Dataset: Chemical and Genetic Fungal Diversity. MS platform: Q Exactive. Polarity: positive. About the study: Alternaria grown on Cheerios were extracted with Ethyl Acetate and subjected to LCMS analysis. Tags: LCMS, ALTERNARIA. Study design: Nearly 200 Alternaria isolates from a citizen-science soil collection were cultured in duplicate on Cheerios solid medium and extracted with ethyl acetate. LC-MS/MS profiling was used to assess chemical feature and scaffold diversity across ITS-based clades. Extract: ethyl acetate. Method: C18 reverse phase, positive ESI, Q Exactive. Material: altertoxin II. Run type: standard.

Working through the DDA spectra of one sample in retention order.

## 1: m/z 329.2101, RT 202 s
[81.0698,20] = C6H9+
[90.9765,20]
[95.0489,18] = C6H7O+
[102.0909,38]
[109.1010,100] = C8H13+
[141.0545,25] = C7H9O3+
[145.1007,12] = C11H13+
[147.1169,23] = C11H15+
[189.1635,20] = C14H21+
[226.8938,11]
[237.9079,30]
[264.8721,38]
[265.9034,38]
[273.1488,12] = C17H21O3+
[282.8831,21]
[288.0072,21]
[311.1991,25] = C21H27O2+
[329.2099,96] = C21H29O3+ (precursor)
Interpretation: The ion is C21H29O3+.
Candidates for C21H28O3 [M+H]+, with the chance of each: CC(C)=CC=CC(C)C1=CCC2(C)OC3=C(CC12)C(=O)C(O)CC3 (in silico), p=0.10; not listed, p=0.90

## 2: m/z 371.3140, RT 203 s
[55.0544,12] = C4H7+
[57.0700,12] = C4H9+
[69.0696,5]
[71.0855,35] = C5H11+
[86.9600,5]
[90.9765,9]
[97.1010,7]
[101.0596,81] = C5H9O2+
[111.0438,61] = C6H7O2+
[113.0599,6]
[129.0543,100] = C6H9O3+
[146.1693,6]
[147.0649,93] = C6H11O4+
[196.8902,5]
[264.9188,6]
[308.9641,5]
[315.8773,6]
Interpretation: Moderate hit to Di(2-ethylhexyl) adipate, CCCCC(CC)COC(=O)CCCCC(=O)OCC(CC)CCCC; C22H42O4 as [M+H]+. The formula is firmer than the structure.

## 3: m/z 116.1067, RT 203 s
[55.0544,2] = C4H7+
[57.0700,29] = C4H9+
[69.0698,4] = C5H9+
[70.0651,11] = C4H8N+
[71.0489,2] = C4H7O+
[71.0854,1] = C5H11+
[72.0443,1] = C3H6NO+
[72.0807,10] = C4H10N+
[74.0598,1] = C3H8NO+
[81.0697,1] = C6H9+
[87.0678,3]
[88.0755,2] = C4H10NO+
[98.0962,16] = C6H12N+
[100.1119,4]
[116.1067,100] = C6H14NO+ (precursor)
Interpretation: The ion is C6H14NO+.

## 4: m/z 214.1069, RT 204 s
[57.0700,11] = C4H9+
[85.0646,7] = C5H9O+
[86.0962,9] = C5H12N+
[140.0340,3]
[149.9401,7]
[172.0964,100] = C8H14NO3+
[173.1001,5]
[196.0964,4]
[214.1069,20] = C10H16NO4+ (precursor)
Interpretation: The ion is C10H16NO4+.

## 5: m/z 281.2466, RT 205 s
[55.0545,35] = C4H7+
[57.0700,44] = C4H9+
[67.0541,46] = C5H7+
[69.0698,100] = C5H9+
[71.0854,39] = C5H11+
[81.0697,79] = C6H9+
[83.0853,89] = C6H11+
[95.0852,86] = C7H11+
[97.1011,90] = C7H13+
[109.1010,66] = C8H13+
[111.1166,36] = C8H15+
[133.1011,43] = C10H13+
[147.1165,42] = C11H15+
[212.9716,35]
[226.9505,62]
[245.0811,54]
[245.2259,46] = C18H29+
[258.0912,91]
Interpretation: The ion is C18H33O2+.
